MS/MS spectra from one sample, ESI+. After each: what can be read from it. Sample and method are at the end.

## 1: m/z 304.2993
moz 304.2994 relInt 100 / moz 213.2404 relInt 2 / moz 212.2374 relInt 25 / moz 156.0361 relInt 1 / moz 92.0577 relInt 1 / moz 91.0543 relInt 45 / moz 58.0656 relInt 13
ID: Benzododecinium, CCCCCCCCCCCC[N+](C)(C)Cc1ccccc1 or a close isomer (C21H38N, [M]+). Likely class: Benzene and substituted derivatives. (p = 0.97). Observed at 6.0 min.
Fragment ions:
- 58.0656 = C3H8N+
- 91.0543 = C7H7+
- 212.2374 = C14H30N+ (loss of C7H8)
- 304.2994 = C21H38N+ (precursor)
Structure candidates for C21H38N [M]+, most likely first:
- Benzododecinium, CCCCCCCCCCCC[N+](C)(C)Cc1ccccc1: 97%
- not listed: 3%

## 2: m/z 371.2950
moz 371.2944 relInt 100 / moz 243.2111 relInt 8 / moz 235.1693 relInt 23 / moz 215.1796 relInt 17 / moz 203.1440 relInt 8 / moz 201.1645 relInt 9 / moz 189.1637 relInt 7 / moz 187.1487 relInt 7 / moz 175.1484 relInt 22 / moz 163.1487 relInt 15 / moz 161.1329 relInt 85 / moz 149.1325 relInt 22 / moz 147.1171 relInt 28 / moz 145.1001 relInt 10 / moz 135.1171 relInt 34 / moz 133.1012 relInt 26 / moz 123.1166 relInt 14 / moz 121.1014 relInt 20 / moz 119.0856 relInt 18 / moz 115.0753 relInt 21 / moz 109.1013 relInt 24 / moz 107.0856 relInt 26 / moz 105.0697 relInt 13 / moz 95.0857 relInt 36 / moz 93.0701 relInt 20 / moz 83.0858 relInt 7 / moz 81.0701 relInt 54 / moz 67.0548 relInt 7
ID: Ion formula C25H39O2+; adduct and structure open. Likely class: Steroids and steroid derivatives. (p = 1.00). Observed at 6.0 min.
Fragment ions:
- 67.0548 = C5H7+
- 81.0701 = C6H9+
- 83.0858 = C6H11+
- 93.0701 = C7H9+
- 95.0857 = C7H11+
- 105.0697 = C8H9+
- 107.0856 = C8H11+
- 109.1013 = C8H13+
- 115.0753 = C6H11O2+
- 119.0856 = C9H11+
- 121.1014 = C9H13+
- 123.1166 = C9H15+
- 133.1012 = C10H13+
- 135.1171 = C10H15+
- 147.1171 = C11H15+
- 149.1325 = C11H17+
- 161.1329 = C12H17+
- 163.1487 = C12H19+
- 175.1484 = C13H19+
- 187.1487 = C14H19+
- 189.1637 = C14H21+
- 201.1645 = C15H21+
- 203.1440 = C14H19O+
- 215.1796 = C16H23+
- 235.1693 = C15H23O2+
- 243.2111 = C18H27+
- 371.2944 = C25H39O2+ (precursor)

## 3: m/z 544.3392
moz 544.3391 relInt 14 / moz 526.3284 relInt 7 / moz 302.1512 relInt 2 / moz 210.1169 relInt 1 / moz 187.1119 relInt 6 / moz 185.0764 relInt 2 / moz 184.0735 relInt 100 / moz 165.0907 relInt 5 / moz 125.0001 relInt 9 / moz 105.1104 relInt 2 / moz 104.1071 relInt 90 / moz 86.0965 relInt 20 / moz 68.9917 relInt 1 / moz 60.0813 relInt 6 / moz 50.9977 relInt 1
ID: [M+H]+ of LPC 20:4, C28H50NO7P (rule-based lipid annotation). Double-bond position and branching are not determined. Observed at 6.0 min.
Fragment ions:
- 60.0813 = C3H10N+
- 86.0965 = C5H12N+
- 104.1071 = C5H14NO+
- 125.0001 = C2H6O4P+
- 165.0907 = C10H13O2+
- 184.0735 = C5H15NO4P+
- 187.1119 = C13H15O+
- 526.3284 = C28H49NO6P+ (loss of H2O)
- 544.3391 = C28H51NO7P+ (precursor)

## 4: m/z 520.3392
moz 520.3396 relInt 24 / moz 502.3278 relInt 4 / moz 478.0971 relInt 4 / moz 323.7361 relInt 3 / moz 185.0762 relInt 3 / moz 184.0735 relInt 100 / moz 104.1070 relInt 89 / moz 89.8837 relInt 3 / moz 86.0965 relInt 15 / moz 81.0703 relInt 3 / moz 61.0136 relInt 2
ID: LPC 18:2, C26H50NO7P, [M+H]+; lysophosphatidylcholine by its class-specific fragments. Observed at 6.1 min.
Fragment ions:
- 86.0965 = C5H12N+
- 104.1070 = C5H14NO+
- 184.0735 = C5H15NO4P+
- 502.3278 = C26H49NO6P+ (loss of H2O)
- 520.3396 = C26H51NO7P+ (precursor)

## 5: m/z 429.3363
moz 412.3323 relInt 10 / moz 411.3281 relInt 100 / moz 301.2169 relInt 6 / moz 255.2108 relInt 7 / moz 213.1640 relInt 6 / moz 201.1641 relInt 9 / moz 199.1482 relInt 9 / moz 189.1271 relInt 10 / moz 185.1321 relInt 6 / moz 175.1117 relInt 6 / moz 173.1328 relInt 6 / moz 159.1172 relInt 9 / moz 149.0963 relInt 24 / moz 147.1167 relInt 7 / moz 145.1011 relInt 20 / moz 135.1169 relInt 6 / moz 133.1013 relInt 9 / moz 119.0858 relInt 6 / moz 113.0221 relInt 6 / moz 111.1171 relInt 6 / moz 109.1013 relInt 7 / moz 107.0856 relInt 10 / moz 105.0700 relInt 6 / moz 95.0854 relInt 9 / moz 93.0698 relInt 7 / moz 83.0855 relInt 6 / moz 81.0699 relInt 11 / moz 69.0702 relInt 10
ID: Ion formula C28H45O3+; adduct and structure open. Likely class: Steroids and steroid derivatives. (p = 0.91). Observed at 6.1 min.
Fragment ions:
- 69.0702 = C5H9+
- 81.0699 = C6H9+
- 83.0855 = C6H11+
- 93.0698 = C7H9+
- 95.0854 = C7H11+
- 105.0700 = C8H9+
- 107.0856 = C8H11+
- 109.1013 = C8H13+
- 111.1171 = C8H15+
- 119.0858 = C9H11+
- 133.1013 = C10H13+
- 135.1169 = C10H15+
- 145.1011 = C11H13+
- 147.1167 = C11H15+
- 149.0963 = C10H13O+
- 159.1172 = C12H15+
- 173.1328 = C13H17+
- 175.1117 = C12H15O+
- 185.1321 = C14H17+
- 189.1271 = C13H17O+
- 199.1482 = C15H19+
- 201.1641 = C15H21+
- 213.1640 = C16H21+
- 255.2108 = C19H27+
- 301.2169 = C20H29O2+
- 411.3281 = C28H43O2+ (loss of H2O)

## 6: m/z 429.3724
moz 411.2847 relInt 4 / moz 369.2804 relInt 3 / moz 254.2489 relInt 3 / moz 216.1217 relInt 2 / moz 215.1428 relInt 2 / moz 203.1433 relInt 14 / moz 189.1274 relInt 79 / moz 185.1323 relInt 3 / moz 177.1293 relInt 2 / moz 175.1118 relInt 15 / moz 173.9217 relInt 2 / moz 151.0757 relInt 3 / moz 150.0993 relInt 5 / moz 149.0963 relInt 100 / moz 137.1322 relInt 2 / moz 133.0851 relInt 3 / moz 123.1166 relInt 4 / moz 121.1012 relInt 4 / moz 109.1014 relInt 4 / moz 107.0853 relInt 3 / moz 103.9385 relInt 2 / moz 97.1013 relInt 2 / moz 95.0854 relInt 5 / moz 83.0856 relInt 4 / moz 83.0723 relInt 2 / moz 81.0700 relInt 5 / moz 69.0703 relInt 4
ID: Ion formula C29H49O2+; adduct and structure open. (p = 1.00). Observed at 6.1 min.
Fragment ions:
- 81.0700 = C6H9+
- 95.0854 = C7H11+
- 109.1014 = C8H13+
- 149.0963 = C10H13O+
- 175.1118 = C12H15O+
- 189.1274 = C13H17O+
- 203.1433 = C14H19O+
Structure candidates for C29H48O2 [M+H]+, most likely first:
- CC(C)=CCCC(C)CCCC(C)CCCC1(C)CCc2c(C)c(O)c(C)c(C)c2O1: 9%
- Cc1cc(C)c2c(c1C)OC(C)(CCCC(C)CCCC(C)CCCC1(C)CO1)CC2 (in silico): 6%
- Cc1cc(C)c2c(c1C)OC(C)(CCCC(C)CCCC(C)CCCC(C)C=O)CC2 (in silico): 4%
- not listed: 81%

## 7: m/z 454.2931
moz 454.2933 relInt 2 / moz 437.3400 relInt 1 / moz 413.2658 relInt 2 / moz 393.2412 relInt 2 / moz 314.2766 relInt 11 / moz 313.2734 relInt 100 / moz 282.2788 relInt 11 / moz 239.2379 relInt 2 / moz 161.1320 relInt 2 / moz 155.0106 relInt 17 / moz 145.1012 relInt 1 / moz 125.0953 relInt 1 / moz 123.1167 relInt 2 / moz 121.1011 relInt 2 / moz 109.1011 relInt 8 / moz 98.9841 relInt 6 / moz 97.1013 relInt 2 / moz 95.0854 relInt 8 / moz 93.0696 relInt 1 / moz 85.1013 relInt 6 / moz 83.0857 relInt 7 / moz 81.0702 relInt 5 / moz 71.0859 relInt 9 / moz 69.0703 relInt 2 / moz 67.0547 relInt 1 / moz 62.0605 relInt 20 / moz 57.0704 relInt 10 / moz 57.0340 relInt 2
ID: lysophosphatidylethanolamine; LPE 16:0; C21H44NO7P; [M+H]+. Observed at 6.1 min.
Fragment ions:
- 57.0704 = C4H9+
- 62.0605 = C2H8NO+
- 71.0859 = C5H11+
- 81.0702 = C6H9+
- 83.0857 = C6H11+
- 85.1013 = C6H13+
- 95.0854 = C7H11+
- 98.9841 = H4O4P+
- 109.1011 = C8H13+
- 155.0106 = C3H8O5P+
- 282.2788 = C18H36NO+
- 313.2734 = C19H37O3+
- 454.2933 = C21H45NO7P+ (precursor)

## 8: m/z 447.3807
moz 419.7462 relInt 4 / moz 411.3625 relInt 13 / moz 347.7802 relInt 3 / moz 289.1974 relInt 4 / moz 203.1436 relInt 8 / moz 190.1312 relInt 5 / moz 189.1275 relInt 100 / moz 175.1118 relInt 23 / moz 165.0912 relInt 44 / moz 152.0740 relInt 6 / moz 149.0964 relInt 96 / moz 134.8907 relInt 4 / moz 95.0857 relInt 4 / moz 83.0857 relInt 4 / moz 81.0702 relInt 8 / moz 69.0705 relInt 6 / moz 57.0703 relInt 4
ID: Ion C29H51O3+, likely [M+H]+ of C29H50O3; structure open. Likely class: Prenol lipids. (p = 0.95). Observed at 6.2 min.
Fragment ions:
- 57.0703 = C4H9+
- 69.0705 = C5H9+
- 81.0702 = C6H9+
- 83.0857 = C6H11+
- 149.0964 = C10H13O+
- 165.0912 = C10H13O2+
- 175.1118 = C12H15O+
- 189.1275 = C13H17O+
- 203.1436 = C14H19O+
- 411.3625 = C29H47O+ (loss of 2 H2O)
Structure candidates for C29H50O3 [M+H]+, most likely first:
- 13-hydroxy-alpha-tocopherol, Cc1c(C)c2c(c(C)c1O)CCC(C)(CCCC(C)CCCC(C)CCCC(C)CO)O2: 7%
- Cc1c(C)c2c(c(C)c1O)CCC(C)(CCCC(C)CCCC(C)CCCC(C)(C)O)O2: 5%
- Tocopherylquinone, CC1=C(C)C(=O)C(CCC(C)(O)CCCC(C)CCCC(C)CCCC(C)C)=C(C)C1=O: 3%
- not listed: 85%

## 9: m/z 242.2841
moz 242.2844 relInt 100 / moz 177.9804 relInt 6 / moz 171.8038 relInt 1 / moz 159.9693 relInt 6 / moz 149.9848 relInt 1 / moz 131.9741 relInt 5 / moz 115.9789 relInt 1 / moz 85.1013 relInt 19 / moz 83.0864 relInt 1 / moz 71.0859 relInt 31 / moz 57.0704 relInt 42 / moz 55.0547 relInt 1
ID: Ion formula C16H36N+; adduct and structure open. Likely class: Organonitrogen compounds. (p = 1.00). Observed at 6.2 min.
Fragment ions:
- 57.0704 = C4H9+
- 71.0859 = C5H11+
- 85.1013 = C6H13+
- 242.2844 = C16H36N+ (precursor)

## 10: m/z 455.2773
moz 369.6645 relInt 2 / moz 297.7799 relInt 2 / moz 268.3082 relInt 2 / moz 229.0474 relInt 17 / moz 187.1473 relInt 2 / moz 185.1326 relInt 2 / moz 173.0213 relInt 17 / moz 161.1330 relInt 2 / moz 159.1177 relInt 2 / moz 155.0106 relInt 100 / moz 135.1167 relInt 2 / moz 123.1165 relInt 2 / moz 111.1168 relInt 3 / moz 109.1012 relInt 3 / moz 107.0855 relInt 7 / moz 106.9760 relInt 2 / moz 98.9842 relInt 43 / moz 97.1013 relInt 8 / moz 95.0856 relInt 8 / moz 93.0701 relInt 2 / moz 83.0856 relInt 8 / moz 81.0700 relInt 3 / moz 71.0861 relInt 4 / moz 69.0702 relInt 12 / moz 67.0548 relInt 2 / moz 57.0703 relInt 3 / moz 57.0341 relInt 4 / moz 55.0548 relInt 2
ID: Ion formula C21H44O8P+; adduct and structure open. Likely class: Glycerophospholipids. (p = 0.98). Observed at 6.2 min.
Fragment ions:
- 69.0702 = C5H9+
- 71.0861 = C5H11+
- 83.0856 = C6H11+
- 95.0856 = C7H11+
- 97.1013 = C7H13+
- 98.9842 = H4O4P+
- 107.0855 = C8H11+
- 155.0106 = C3H8O5P+
- 173.0213 = C3H10O6P+
- 229.0474 = C6H14O7P+

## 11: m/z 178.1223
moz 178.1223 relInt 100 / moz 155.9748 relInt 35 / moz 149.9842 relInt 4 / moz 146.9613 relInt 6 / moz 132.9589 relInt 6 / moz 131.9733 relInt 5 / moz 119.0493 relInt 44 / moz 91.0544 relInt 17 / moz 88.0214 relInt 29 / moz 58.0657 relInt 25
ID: Ion formula C11H16NO+; adduct and structure open. (p = 1.00). Observed at 6.3 min.
Fragment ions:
- 58.0657 = C3H8N+
- 91.0544 = C7H7+ (loss of C4H9NO)
- 119.0493 = C8H7O+ (loss of C3H9N)
- 178.1223 = C11H16NO+ (precursor)
Structure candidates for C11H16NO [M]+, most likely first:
- trimethyl(phenacyl)azanium, C[N+](C)(C)CC(=O)c1ccccc1: 23%
- (3-formylphenyl)methyl-trimethylazanium, C[N+](C)(C)Cc1cccc(C=O)c1: 18%
- (2-formylphenyl)methyl-trimethylazanium, C[N+](C)(C)Cc1ccccc1C=O: 17%
- (4-formylphenyl)methyl-trimethylazanium, C[N+](C)(C)Cc1ccc(C=O)cc1: 4%
- not listed: 38%

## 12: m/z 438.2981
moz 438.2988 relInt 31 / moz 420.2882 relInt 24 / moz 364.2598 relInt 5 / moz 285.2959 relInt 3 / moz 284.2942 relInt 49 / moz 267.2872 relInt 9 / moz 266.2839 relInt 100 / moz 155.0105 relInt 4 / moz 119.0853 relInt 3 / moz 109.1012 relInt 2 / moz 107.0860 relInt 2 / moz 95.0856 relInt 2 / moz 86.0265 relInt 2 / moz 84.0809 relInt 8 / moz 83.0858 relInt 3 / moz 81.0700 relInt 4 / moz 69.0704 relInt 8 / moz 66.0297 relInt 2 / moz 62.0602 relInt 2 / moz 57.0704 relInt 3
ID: LPE O-16:1, C21H44NO6P, [M+H]+ (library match). (ether lysophosphatidylethanolamine). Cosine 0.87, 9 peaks. Observed at 6.3 min.
Fragment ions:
- 81.0700 = C6H9+
- 83.0858 = C6H11+
- 84.0809 = C5H10N+
- 95.0856 = C7H11+
- 155.0105 = C3H8O5P+
- 266.2839 = C18H36N+
- 284.2942 = C18H38NO+
- 364.2598 = C18H39NO4P+ (loss of C3H6O2)
- 420.2882 = C21H43NO5P+ (loss of H2O)
- 438.2988 = C21H45NO6P+ (precursor)

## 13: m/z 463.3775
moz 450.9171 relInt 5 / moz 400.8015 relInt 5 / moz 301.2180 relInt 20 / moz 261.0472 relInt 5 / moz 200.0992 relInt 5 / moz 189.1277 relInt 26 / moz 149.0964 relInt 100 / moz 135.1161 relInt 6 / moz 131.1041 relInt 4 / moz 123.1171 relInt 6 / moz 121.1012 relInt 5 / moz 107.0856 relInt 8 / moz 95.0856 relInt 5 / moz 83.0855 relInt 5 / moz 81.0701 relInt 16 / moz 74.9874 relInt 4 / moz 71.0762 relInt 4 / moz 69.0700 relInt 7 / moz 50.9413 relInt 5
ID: Ion C29H51O4+, likely [M+H]+ of C29H50O4; structure open. Likely class: Prenol lipids. (p = 0.91). Observed at 6.4 min.
Fragment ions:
- 69.0700 = C5H9+
- 81.0701 = C6H9+
- 83.0855 = C6H11+
- 95.0856 = C7H11+
- 107.0856 = C8H11+
- 121.1012 = C9H13+
- 123.1171 = C9H15+
- 135.1161 = C10H15+
- 149.0964 = C10H13O+
- 189.1277 = C13H17O+
Structure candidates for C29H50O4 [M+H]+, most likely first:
- CC1=C(C)C(=O)C(CCC(C)(O)CCCC(C)CCCC(C)CCCC(C)CO)=C(C)C1=O: 6%
- Cc1c(C)c2c(c(C)c1O)CCC(C)(CCCC(C)CC(O)CC(C)CCCC(C)(C)O)O2: 4%
- Cc1cc(C)c2c(c1C)OC(C)(CCCC(C)CCCC(C)(O)CCC(O)C(C)(C)O)CC2 (in silico): 4%
- Cc1c(C)c2c(c(C)c1O)CCC(C)(CCCC(C)CCCC(C)(O)CCCC(C)(C)O)O2: 4%
- not listed: 82%

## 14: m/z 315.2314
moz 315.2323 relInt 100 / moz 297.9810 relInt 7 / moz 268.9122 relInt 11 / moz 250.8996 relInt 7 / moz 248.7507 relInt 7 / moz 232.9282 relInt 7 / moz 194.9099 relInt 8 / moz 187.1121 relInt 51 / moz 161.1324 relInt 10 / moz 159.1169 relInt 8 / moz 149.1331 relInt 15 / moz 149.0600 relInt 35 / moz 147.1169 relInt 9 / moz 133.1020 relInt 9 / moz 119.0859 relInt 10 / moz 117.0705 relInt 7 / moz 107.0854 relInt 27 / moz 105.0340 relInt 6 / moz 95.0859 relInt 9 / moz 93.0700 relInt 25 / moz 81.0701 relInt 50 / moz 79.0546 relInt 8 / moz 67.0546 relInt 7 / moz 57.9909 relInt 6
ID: Ion formula C21H31O2+; adduct and structure open. (p = 0.98). Observed at 6.4 min.
Fragment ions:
- 67.0546 = C5H7+
- 79.0546 = C6H7+
- 81.0701 = C6H9+
- 93.0700 = C7H9+
- 95.0859 = C7H11+
- 105.0340 = C7H5O+
- 107.0854 = C8H11+
- 117.0705 = C9H9+
- 119.0859 = C9H11+
- 133.1020 = C10H13+
- 147.1169 = C11H15+
- 149.0600 = C9H9O2+
- 149.1331 = C11H17+
- 159.1169 = C12H15+
- 161.1324 = C12H17+
- 187.1121 = C13H15O+
- 315.2323 = C21H31O2+ (precursor)
Structure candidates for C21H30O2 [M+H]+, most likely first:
- CC(=O)OC1CCC2(C)C(CCC3C4=CC=CC4(C)CCC32)C1: 15%
- 17-alpha-Pregn-5-en-20-yne-3-beta,17-beta-diol, C#CC1(O)CCC2C3CC=C4CC(O)CCC4(C)C3CCC21C: 12%
- 3,5-Cyclo-5alpha,17alpha-pregn-20-yne-6beta,17-diol, C#CC1(O)CCC2C3CC(O)C45CC4CCC5(C)C3CCC21C: 8%
- 3alpha-Hydroxytibolone, C#CC1(O)CCC2C3C(C)CC4=C(CCC(O)C4)C3CCC21C: 8%
- C#CCC12CCC3C(CCC4CC(O)CCC43C)C1CC=C2O: 8%
- not listed: 49%

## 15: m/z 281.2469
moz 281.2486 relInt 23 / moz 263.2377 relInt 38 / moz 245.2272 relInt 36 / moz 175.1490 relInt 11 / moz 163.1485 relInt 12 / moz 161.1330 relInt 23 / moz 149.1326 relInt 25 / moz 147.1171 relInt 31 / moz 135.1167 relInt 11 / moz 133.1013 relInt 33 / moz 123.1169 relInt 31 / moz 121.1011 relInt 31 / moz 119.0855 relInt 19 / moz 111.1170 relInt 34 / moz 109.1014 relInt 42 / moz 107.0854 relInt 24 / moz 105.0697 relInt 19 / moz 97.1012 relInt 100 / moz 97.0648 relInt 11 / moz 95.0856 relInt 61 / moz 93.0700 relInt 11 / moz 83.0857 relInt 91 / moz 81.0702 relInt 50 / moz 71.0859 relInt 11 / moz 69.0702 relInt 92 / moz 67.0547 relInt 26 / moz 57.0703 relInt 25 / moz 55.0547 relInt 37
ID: Ion formula C18H33O2+; adduct and structure open. Likely class: Fatty Acyls. (p = 1.00). Observed at 6.4 min.
Fragment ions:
- 55.0547 = C4H7+
- 57.0703 = C4H9+
- 67.0547 = C5H7+
- 69.0702 = C5H9+
- 71.0859 = C5H11+
- 81.0702 = C6H9+
- 83.0857 = C6H11+
- 93.0700 = C7H9+
- 95.0856 = C7H11+
- 97.0648 = C6H9O+
- 97.1012 = C7H13+
- 105.0697 = C8H9+
- 107.0854 = C8H11+
- 109.1014 = C8H13+
- 111.1170 = C8H15+
- 119.0855 = C9H11+
- 121.1011 = C9H13+
- 123.1169 = C9H15+
- 133.1013 = C10H13+
- 135.1167 = C10H15+
- 147.1171 = C11H15+
- 149.1326 = C11H17+
- 163.1485 = C12H19+
- 245.2272 = C18H29+ (loss of 2 H2O)
- 263.2377 = C18H31O+ (loss of H2O)
- 281.2486 = C18H33O2+ (precursor)

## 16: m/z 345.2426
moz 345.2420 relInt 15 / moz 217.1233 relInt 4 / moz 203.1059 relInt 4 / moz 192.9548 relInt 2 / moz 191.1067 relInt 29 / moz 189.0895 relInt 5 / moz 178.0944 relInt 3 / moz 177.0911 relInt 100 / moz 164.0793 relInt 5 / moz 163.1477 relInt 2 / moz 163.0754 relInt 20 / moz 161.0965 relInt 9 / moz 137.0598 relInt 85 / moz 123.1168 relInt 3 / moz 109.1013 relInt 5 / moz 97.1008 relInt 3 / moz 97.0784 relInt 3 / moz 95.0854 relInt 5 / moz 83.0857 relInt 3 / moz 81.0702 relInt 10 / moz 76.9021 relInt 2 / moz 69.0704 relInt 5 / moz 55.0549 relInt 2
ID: Ion formula C22H33O3+; adduct and structure open. (p = 1.00). Observed at 6.4 min.
Fragment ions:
- 69.0704 = C5H9+
- 81.0702 = C6H9+
- 95.0854 = C7H11+
- 109.1013 = C8H13+
- 137.0598 = C8H9O2+
- 161.0965 = C11H13O+
- 163.0754 = C10H11O2+
- 177.0911 = C11H13O2+
- 191.1067 = C12H15O2+
- 217.1233 = C14H17O2+
- 345.2420 = C22H33O3+ (precursor)

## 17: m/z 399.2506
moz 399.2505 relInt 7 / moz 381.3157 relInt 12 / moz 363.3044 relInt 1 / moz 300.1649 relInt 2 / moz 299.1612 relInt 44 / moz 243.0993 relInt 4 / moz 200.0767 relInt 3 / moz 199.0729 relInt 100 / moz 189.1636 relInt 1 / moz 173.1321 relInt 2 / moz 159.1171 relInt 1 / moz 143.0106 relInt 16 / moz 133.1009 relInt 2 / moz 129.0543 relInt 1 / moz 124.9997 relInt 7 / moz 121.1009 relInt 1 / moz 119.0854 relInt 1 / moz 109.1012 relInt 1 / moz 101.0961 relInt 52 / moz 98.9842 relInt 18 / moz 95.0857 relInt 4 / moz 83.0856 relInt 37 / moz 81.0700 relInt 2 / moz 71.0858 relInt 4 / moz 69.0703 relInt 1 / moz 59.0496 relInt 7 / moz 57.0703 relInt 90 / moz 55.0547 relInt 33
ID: C18H39O7P, seen as [M+H]+; assigned to Tri(butoxyethyl)phosphate, CCCCOCCOP(=O)(OCCOCCCC)OCCOCCCC. Likely class: Organic phosphoric acids and derivatives. (p = 0.97). Observed at 6.4 min.
Fragment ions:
- 55.0547 = C4H7+
- 57.0703 = C4H9+ from *CCCC
- 59.0496 = C3H7O+
- 83.0856 = C6H11+
- 98.9842 = H4O4P+
- 101.0961 = C6H13O+ from *CCOCCCC
- 124.9997 = C2H6O4P+
- 143.0106 = C2H8O5P+
- 199.0729 = C6H16O5P+
- 243.0993 = C8H20O6P+
- 299.1612 = C12H28O6P+ from *OP(=O)(OCCOCCCC)OCCOCCCC
- 399.2505 = C18H40O7P+ (precursor)
Structure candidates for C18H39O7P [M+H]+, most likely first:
- Tri(butoxyethyl)phosphate, CCCCOCCOP(=O)(OCCOCCCC)OCCOCCCC: 97%
- not listed: 3%

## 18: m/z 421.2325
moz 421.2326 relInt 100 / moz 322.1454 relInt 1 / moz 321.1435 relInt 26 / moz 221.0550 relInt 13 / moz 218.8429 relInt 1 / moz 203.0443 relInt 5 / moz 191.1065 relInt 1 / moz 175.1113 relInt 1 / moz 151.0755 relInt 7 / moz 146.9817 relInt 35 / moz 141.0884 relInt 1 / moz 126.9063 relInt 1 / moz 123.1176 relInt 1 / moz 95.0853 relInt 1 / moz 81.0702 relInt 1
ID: Ion C18H39NaO7P+, likely [M+Na]+ of C18H39O7P; structure open. Likely class: Organic phosphoric acids and derivatives. (p = 0.99). Observed at 6.4 min.
Fragment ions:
- 146.9817 = C2H5NaO4P+
- 151.0755 = C9H11O2+
- 203.0443 = C6H13NaO4P+
- 221.0550 = C6H15NaO5P+
- 321.1435 = C12H27NaO6P+
- 421.2326 = C18H39NaO7P+ (precursor)
Structure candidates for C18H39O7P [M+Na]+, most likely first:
- Tri(butoxyethyl)phosphate, CCCCOCCOP(=O)(OCCOCCCC)OCCOCCCC: 17%
- not listed: 83%

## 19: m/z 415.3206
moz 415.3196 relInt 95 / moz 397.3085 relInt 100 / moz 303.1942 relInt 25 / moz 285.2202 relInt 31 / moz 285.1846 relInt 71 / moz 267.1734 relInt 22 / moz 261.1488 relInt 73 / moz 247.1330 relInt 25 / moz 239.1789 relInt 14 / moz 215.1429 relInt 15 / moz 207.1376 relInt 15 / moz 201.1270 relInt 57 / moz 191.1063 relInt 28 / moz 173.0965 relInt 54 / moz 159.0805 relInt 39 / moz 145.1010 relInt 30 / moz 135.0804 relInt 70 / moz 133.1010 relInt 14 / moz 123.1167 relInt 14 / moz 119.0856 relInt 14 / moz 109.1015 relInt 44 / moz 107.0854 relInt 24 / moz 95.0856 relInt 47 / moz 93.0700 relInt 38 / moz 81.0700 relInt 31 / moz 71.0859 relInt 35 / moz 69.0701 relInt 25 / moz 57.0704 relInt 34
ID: Ion formula C27H43O3+; adduct and structure open. Likely class: Steroids and steroid derivatives. (p = 0.99). Observed at 6.6 min.
Fragment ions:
- 57.0704 = C4H9+
- 69.0701 = C5H9+
- 71.0859 = C5H11+
- 81.0700 = C6H9+
- 93.0700 = C7H9+
- 95.0856 = C7H11+
- 107.0854 = C8H11+
- 109.1015 = C8H13+
- 119.0856 = C9H11+
- 123.1167 = C9H15+
- 133.1010 = C10H13+
- 135.0804 = C9H11O+
- 145.1010 = C11H13+
- 159.0805 = C11H11O+
- 173.0965 = C12H13O+
- 191.1063 = C12H15O2+
- 201.1270 = C14H17O+
- 207.1376 = C13H19O2+
- 215.1429 = C15H19O+
- 239.1789 = C18H23+
- 247.1330 = C15H19O3+
- 261.1488 = C16H21O3+
- 285.1846 = C19H25O2+
- 285.2202 = C20H29O+
- 303.1942 = C19H27O3+
- 397.3085 = C27H41O2+ (loss of H2O)
- 415.3196 = C27H43O3+ (precursor)

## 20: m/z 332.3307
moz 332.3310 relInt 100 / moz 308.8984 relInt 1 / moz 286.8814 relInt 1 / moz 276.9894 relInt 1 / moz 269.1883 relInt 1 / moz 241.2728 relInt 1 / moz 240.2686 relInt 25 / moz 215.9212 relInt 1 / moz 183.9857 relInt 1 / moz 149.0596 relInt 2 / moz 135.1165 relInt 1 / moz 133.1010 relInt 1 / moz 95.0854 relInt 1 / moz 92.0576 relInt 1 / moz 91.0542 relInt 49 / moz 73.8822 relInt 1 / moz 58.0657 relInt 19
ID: Benzyl-dimethyl-tetradecylammonium, CCCCCCCCCCCCCC[N+](C)(C)Cc1ccccc1 or a close isomer (C23H42N, [M]+). Likely class: Benzene and substituted derivatives. (p = 0.96). Observed at 6.6 min.
Fragment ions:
- 58.0657 = C3H8N+
- 91.0542 = C7H7+
- 240.2686 = C16H34N+ (loss of C7H8)
- 332.3310 = C23H42N+ (precursor)
Structure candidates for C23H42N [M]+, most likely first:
- Benzyl-dimethyl-tetradecylammonium, CCCCCCCCCCCCCC[N+](C)(C)Cc1ccccc1: 96%
- not listed: 4%

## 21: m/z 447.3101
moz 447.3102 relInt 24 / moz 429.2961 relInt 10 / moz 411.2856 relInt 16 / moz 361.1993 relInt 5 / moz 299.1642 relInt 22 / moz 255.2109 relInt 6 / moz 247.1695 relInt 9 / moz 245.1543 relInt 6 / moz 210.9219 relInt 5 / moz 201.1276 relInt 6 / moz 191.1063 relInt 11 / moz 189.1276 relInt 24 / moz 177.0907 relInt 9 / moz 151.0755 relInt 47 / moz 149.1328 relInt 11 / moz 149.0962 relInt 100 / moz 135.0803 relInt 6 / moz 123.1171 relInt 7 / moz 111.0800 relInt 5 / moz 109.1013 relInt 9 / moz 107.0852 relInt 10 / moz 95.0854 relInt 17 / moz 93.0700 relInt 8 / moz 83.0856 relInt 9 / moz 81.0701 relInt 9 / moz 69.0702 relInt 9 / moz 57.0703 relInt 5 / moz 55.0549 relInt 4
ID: Ion formula probably C27H43O5+. (p = 0.74). Observed at 6.6 min.
Fragment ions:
- 55.0549 = C4H7+
- 57.0703 = C4H9+
- 69.0702 = C5H9+
- 81.0701 = C6H9+
- 83.0856 = C6H11+
- 93.0700 = C7H9+
- 95.0854 = C7H11+
- 107.0852 = C8H11+
- 109.1013 = C8H13+
- 111.0800 = C7H11O+
- 123.1171 = C9H15+
- 135.0803 = C9H11O+
- 149.0962 = C10H13O+
- 149.1328 = C11H17+
- 151.0755 = C9H11O2+
- 177.0907 = C11H13O2+
- 189.1276 = C13H17O+
- 191.1063 = C12H15O2+
- 201.1276 = C14H17O+
- 245.1543 = C16H21O2+
- 247.1695 = C16H23O2+
- 255.2109 = C19H27+
- 361.1993 = C21H29O5+ (loss of C6H14)
- 447.3102 = C27H43O5+ (precursor)

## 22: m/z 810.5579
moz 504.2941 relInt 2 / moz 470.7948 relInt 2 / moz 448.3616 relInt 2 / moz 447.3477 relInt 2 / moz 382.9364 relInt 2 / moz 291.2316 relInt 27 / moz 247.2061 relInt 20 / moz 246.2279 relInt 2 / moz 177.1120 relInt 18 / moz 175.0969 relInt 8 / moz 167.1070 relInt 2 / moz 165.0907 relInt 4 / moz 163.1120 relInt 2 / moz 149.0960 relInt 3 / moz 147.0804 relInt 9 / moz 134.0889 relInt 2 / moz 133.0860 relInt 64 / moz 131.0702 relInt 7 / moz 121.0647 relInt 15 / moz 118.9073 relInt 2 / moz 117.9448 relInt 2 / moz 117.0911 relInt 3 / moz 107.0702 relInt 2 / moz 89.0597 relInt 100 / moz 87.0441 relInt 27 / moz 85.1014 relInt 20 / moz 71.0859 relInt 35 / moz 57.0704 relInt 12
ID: Ion C41H80NO14+, likely [M+NH4]+ of C41H76O14; structure open. Likely class: Phenol ethers. (p = 0.93). Observed at 6.7 min.
Fragment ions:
- 57.0704 = C4H9+
- 71.0859 = C5H11+
- 85.1014 = C6H13+
- 87.0441 = C4H7O2+
- 89.0597 = C4H9O2+
- 121.0647 = C8H9O+
- 131.0702 = C6H11O3+
- 133.0860 = C6H13O3+
- 147.0804 = C10H11O+
- 175.0969 = C8H15O4+
- 177.1120 = C8H17O4+
- 247.2061 = C17H27O+
- 291.2316 = C19H31O2+
Structure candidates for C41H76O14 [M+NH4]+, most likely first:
- CCCCCCCCCc1ccc(OCCOCCOCCOCCOCCOCCOCCOCCOCCOCCOCCOCCOCCO)cc1: 46%
- CCCCCCC(C)(C)c1ccc(OCCOCCOCCOCCOCCOCCOCCOCCOCCOCCOCCOCCOCCO)cc1: 7%
- CCC(C)CCC(CC)c1ccc(OCCOCCOCCOCCOCCOCCOCCOCCOCCOCCOCCOCCOCCO)cc1: 5%
- CCCCCC(C)(CC)c1ccc(OCCOCCOCCOCCOCCOCCOCCOCCOCCOCCOCCOCCOCCO)cc1: 4%
- not listed: 38%

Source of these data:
Species: Rattus norvegicus
Instrument: maXis
Method: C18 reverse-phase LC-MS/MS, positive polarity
Material: feces
Study: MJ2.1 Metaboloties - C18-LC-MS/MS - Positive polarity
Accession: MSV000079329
